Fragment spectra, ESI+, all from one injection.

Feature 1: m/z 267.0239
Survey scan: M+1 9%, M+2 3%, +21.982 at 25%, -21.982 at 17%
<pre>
46.065;0.083
72.043;0.083
83.060;0.083
95.055;0.083
98.980;0.167
110.067;0.083
119.006;0.333
120.969;1.000 <C2H2O4P+>
122.075;0.083
176.087;0.083
</pre>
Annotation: The ion is C6H13NaO8P+. Another ion of the same compound would help confirm this. Eluted at 432 s.

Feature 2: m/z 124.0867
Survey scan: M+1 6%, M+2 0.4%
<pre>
42.034;0.078 <C2H4N+>
56.050;1.000 <C3H6N+>
66.034;0.078 <C4H4N+>
68.053;0.078
69.043;0.078
81.040;0.156
81.049;0.235
82.051;0.078
83.062;0.235
93.044;0.156 <C5H5N2+>
95.060;0.078 <C5H7N2+>
96.067;0.078
107.057;0.156
124.086;0.235 <C6H10N3+ precursor>
</pre>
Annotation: The ion is C6H10N3+. May be an in-source fragment. Eluted at 386 s.

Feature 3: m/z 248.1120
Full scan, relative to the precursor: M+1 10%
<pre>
42.034;0.131 <C2H4N+>
58.062;0.066
59.060;0.479
59.073;0.131
60.080;0.131 <C3H10N+>
72.081;0.131 <C4H10N+>
73.081;0.066
84.084;0.066
85.028;1.000 <C4H5O2+>
86.091;0.066
103.035;0.066
124.084;0.066
131.056;0.066
144.103;0.197
</pre>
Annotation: CAR 3:1;O2, C10H17NO6, [M+H]+; acylcarnitine by its class-specific fragments. Eluted at 396 s.

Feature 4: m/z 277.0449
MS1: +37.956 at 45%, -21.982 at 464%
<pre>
84.041;0.500 <C2H7NNaO+>
84.081;1.000 <C5H10N+>
102.054;0.500 <C4H8NO2+>
126.017;0.500
130.102;0.500
148.009;0.500
</pre>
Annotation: C7H14N2NaO6S+; most likely C7H14N2O6S as [M+Na]+. No structure assigned. Likely class: Carboxylic acids and derivatives. Another ion of the same compound would help confirm this. Eluted at 396 s.

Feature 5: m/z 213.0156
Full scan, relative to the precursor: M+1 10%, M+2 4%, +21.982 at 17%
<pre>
41.038;0.122 <C3H5+>
69.035;0.122 <C4H5O+>
70.065;0.061
85.022;0.061
85.034;0.122
97.029;1.000 <C5H5O2+>
97.038;0.302
98.982;0.122
110.069;0.061
</pre>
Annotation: The ion is C5H10O7P+. Eluted at 433 s.
Structure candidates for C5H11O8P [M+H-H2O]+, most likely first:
  Ribulose 5-phosphate, O=C(CO)C(O)C(O)COP(=O)(O)O: 0.30
  Ribose 5-phosphate, O=P(O)(O)OCC1OC(O)C(O)C1O: 0.25
  none of these: 0.45

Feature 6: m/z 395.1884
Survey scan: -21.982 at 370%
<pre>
59.059;0.200 <C2H7N2+>
84.047;0.200
89.054;0.200
104.989;0.400
130.046;0.200
148.055;0.200
170.035;0.200
202.004;0.200
220.021;0.800 <C8H7NNaO5+>
280.126;0.400 <C11H19N3NaO4+>
298.140;1.000 <C13H20N3O5+>
305.090;0.200
336.045;0.200
365.166;0.200
</pre>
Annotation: C16H28N4NaO6+; most likely C16H28N4O6 as [M+Na]+. No structure assigned. Another ion of the same compound would help confirm this. Eluted at 403 s.

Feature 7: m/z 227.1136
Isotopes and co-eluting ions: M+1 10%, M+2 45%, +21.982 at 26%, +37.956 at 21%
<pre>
56.047;0.018
83.058;0.059
93.041;0.027
95.059;0.065 <C5H7N2+>
110.075;1.000
122.070;0.108 <C6H8N3+>
124.087;0.053
146.075;0.027
152.089;0.018
156.078;0.231
164.079;0.073
181.099;0.018
181.112;0.018
</pre>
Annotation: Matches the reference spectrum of Carnosine. Formula C9H14N4O3, ion [M+H]+, structure NCCC(O)=NC(Cc1cnc[nH]1)C(=O)O. (Peptidomimetics). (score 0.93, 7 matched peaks). Eluted at 414 s.

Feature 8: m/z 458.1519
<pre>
70.066;0.402 <C4H8N+>
129.098;0.201
197.095;0.402
213.126;0.201
315.186;0.201
343.174;0.603
343.184;0.603 <C16H27N2O6+>
361.179;0.603
440.203;0.201
440.273;0.201
458.154;1.000 <C17H29KN3O9+ precursor>
</pre>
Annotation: C17H29KN3O9+; most likely C17H29N3O9 as [M+K]+. No structure assigned. Likely class: Organooxygen compounds. Another ion of the same compound would help confirm this. Eluted at 399 s.

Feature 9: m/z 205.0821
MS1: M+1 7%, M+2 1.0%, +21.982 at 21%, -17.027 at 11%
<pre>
41.039;0.026
56.051;0.053
68.048;0.032
76.037;0.056
84.043;1.000 <C4H6NO+>
85.028;0.019
96.043;0.044
102.057;0.017
114.055;0.037
130.048;0.052
142.052;0.143
</pre>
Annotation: Tentative composition C7H13N2O5+. Another ion of the same compound would help confirm this. Eluted at 426 s.

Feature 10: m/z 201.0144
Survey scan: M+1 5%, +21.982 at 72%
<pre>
43.018;0.210 <C2H3O+>
59.011;0.070
61.029;0.140 <C2H5O2+>
71.014;0.140 <C3H3O2+>
80.971;0.210
98.984;1.000 <H4O4P+>
103.039;0.140 <C4H7O3+>
109.070;0.070
122.977;0.140
</pre>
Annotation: C4H10O7P+; most likely C4H9O7P as [M+H]+. No structure assigned. Eluted at 410 s.
Structure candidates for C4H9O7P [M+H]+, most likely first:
  COC(=O)C(O)COP(=O)(O)O (in silico): 0.20
  Erythrose 4-phosphate, O=CC(O)C(O)COP(=O)(O)O: 0.09
  none of these: 0.71

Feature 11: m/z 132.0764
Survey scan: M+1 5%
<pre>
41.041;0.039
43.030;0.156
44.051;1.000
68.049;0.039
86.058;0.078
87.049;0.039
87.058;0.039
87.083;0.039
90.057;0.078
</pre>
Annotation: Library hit: Creatine; C4H9N3O2; [M+H]+; CN(CC(=O)O)C(=N)N. (Carboxylic acids and derivatives). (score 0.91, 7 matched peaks). Eluted at 387 s.

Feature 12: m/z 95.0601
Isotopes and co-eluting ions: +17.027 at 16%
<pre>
41.036;0.333
42.033;1.000 <C2H4N+>
68.042;0.333
68.050;0.667 <C4H6N+>
</pre>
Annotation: C5H7N2+; most likely C5H6N2 as [M+H]+. No structure assigned. Eluted at 400 s.
Structure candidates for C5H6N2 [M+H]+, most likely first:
  3-Pyridinamine, Nc1cccnc1: 0.34
  none of these: 0.66

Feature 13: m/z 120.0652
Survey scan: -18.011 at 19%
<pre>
53.014;0.129
56.049;1.000 <C3H6N+>
57.035;0.259 <C3H5O+>
58.065;0.388 <C3H8N+>
74.057;0.259
91.056;0.129
102.094;0.259
</pre>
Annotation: C4H10NO3+; most likely C4H9NO3 as [M+H]+. No structure assigned. Likely class: Carboxylic acids and derivatives. Eluted at 421 s.
Structure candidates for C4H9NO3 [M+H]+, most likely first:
  threonine, CC(O)C(N)C(=O)O: 0.30
  N-(1,1-dihydroxypropan-2-yl)formamide, CC(NC=O)C(O)O: 0.04
  N-(1,2-dihydroxypropyl)formamide, CC(O)C(O)NC=O: 0.03
  none of these: 0.63

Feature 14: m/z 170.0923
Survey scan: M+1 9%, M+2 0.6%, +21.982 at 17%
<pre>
41.041;0.075
42.032;0.025 <C2H4N+>
55.043;0.015
56.050;0.275 <C3H6N+>
66.032;0.020
67.042;0.025
68.050;0.172 <C4H6N+>
69.042;0.015
70.066;0.015 <C4H8N+>
81.042;0.178
82.051;0.064
82.066;0.041 <C5H8N+>
83.061;0.857 <C4H7N2+>
93.048;0.042
95.061;0.219 <C5H7N2+>
96.067;0.779
97.074;0.275
107.064;0.026
109.077;0.240 <C6H9N2+>
124.084;1.000
125.071;0.049 <C6H9N2O+>
126.098;0.020
153.073;0.015
170.092;0.015 <C7H12N3O2+ precursor>
</pre>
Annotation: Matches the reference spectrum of 1-Methyl-L-histidine. Formula C7H11N3O2, ion [M+H]+, structure Cn1cnc(CC(N)C(=O)O)c1. Ambiguous: 3-methylhistidine (Cn1cncc1CC(N)C(=O)O) fits too. Belongs to Organic acids and derivatives > Carboxylic acids and derivatives. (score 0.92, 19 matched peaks). Eluted at 380 s.

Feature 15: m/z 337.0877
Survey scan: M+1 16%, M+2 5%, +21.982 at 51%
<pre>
69.031;0.140
85.028;0.209 <C4H5O2+>
98.984;1.000 <H4O4P+>
129.059;0.070
147.064;0.070 <C6H11O4+>
173.013;0.140
</pre>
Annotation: C9H22O11P+; most likely C9H21O11P as [M+H]+. No structure assigned. Eluted at 408 s.
Structure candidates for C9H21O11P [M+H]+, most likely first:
  O=P(O)(OCC(O)CO)OCC(O)C(O)C(O)C(O)CO (in silico): 0.17
  none of these: 0.83

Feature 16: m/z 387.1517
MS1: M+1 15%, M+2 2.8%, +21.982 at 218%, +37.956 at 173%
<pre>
86.096;0.095 <C5H12N+>
124.997;0.051 <C4HN2O3+>
184.073;1.000 <C5H15NO4P+>
</pre>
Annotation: The ion is C13H28N2O9P+. Eluted at 405 s.
Structure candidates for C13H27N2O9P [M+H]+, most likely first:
  CC(=O)NC1C(OP(=O)([O-])OCC[N+](C)(C)C)OC(CO)C(O)C1O (in silico): 0.11
  none of these: 0.89

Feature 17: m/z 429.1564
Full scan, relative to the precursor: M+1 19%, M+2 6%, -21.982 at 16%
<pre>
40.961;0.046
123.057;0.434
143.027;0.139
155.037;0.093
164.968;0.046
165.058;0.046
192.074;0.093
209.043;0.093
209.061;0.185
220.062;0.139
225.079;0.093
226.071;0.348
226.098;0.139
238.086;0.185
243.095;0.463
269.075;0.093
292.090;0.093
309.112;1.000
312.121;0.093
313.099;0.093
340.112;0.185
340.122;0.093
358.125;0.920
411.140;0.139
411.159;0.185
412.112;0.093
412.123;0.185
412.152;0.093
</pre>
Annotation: Unknown. Eluted at 403 s.

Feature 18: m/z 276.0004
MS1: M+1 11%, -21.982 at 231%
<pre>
84.077;0.500
91.054;0.500
150.028;0.500 <C2H10NNaO3P+>
214.950;1.000 <C3H6KNaO5P+>
</pre>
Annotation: The ion is C5H13KNNaO6P+. Another ion of the same compound would help confirm this. Eluted at 387 s.

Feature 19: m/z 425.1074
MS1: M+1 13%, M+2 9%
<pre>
71.070;0.026
86.096;0.283 <C5H12N+>
162.955;1.000
184.071;0.017
222.034;0.034
242.044;0.302
366.026;0.111
425.104;0.117 <C13H27KN2O9P+ precursor>
</pre>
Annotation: The ion is C13H27KN2O9P+. Another ion of the same compound would help confirm this. Eluted at 405 s.

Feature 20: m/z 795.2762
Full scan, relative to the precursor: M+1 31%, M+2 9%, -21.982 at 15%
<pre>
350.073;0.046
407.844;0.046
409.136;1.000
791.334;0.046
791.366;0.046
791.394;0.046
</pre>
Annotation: The ion is C26H54N4NaO18P2+. Another ion of the same compound would help confirm this. Eluted at 404 s.

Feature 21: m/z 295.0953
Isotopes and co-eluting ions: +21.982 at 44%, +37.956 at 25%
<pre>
41.039;0.074 <C3H5+>
56.048;0.222
70.066;0.074 <C4H8N+>
72.082;0.148 <C4H10N+>
74.023;1.000 <C2H4NO2+>
74.060;0.148 <C3H8NO+>
74.068;0.074
75.022;0.370
84.043;0.474 <C4H6NO+>
102.050;0.148
130.043;0.074
149.023;0.296 <C8H5O3+>
155.066;0.074 <C3H11N2O5+>
158.047;0.074
166.049;0.222 <C8H8NO3+>
167.085;0.074 <C5H15N2O2S+>
168.062;0.433
185.096;0.148
186.068;0.074
203.040;0.074
213.075;0.074 <C10H13O5+>
214.062;0.148
231.102;0.148
232.072;0.074
</pre>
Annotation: C10H19N2O6S+; most likely C10H18N2O6S as [M+H]+. No structure assigned. Likely class: Carboxylic acids and derivatives. Eluted at 427 s.
Structure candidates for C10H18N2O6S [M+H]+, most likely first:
  gamma-Glutamyl-methionine sulfoxide, C[S+]([O-])CCC(NC(=O)CCC(N)C(=O)O)C(=O)O: 0.54
  C[S+]([O-])CCC(NC(=O)C(N)CCC(=O)O)C(=O)O: 0.04
  none of these: 0.42

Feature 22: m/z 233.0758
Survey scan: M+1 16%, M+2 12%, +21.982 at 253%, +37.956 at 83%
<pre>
43.017;0.109 <C2H3O+>
46.028;0.109 <CH4NO+>
55.054;0.073 <C4H7+>
70.029;0.145 <C3H4NO+>
72.043;0.702
72.080;0.489 <C4H10N+>
74.023;0.646 <C2H4NO2+>
84.077;0.036
86.018;0.036
88.038;1.000 <C3H6NO2+>
98.019;0.036
100.040;0.301 <C4H6NO2+>
101.069;0.036
102.052;0.036
116.034;0.490 <C4H6NO3+>
127.051;0.109 <C5H7N2O2+>
134.041;0.824
161.079;0.073
162.090;0.073
</pre>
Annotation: C8H13N2O6+; most likely C8H12N2O6 as [M+H]+. No structure assigned. Likely class: Carboxylic acids and derivatives. Eluted at 403 s.
Structure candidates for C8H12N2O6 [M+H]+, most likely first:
  2-[(2-acetamidoacetyl)amino]butanedioic acid, CC(=O)NCC(=O)NC(CC(=O)O)C(=O)O: 0.28
  none of these: 0.72

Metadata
Organism: Homo sapiens
Acquired on: ABI Sciex 6600 TripleTOF
Sample metadata: material: Cultured cells; strain: PLC/PRF/5 (PLC) hepatocellular carcinoma cell line; genotype: wild type; chromatography: HILIC; ACQUITY UPLC BEH Amide (100 x 2.1mm,1.7um)
Project: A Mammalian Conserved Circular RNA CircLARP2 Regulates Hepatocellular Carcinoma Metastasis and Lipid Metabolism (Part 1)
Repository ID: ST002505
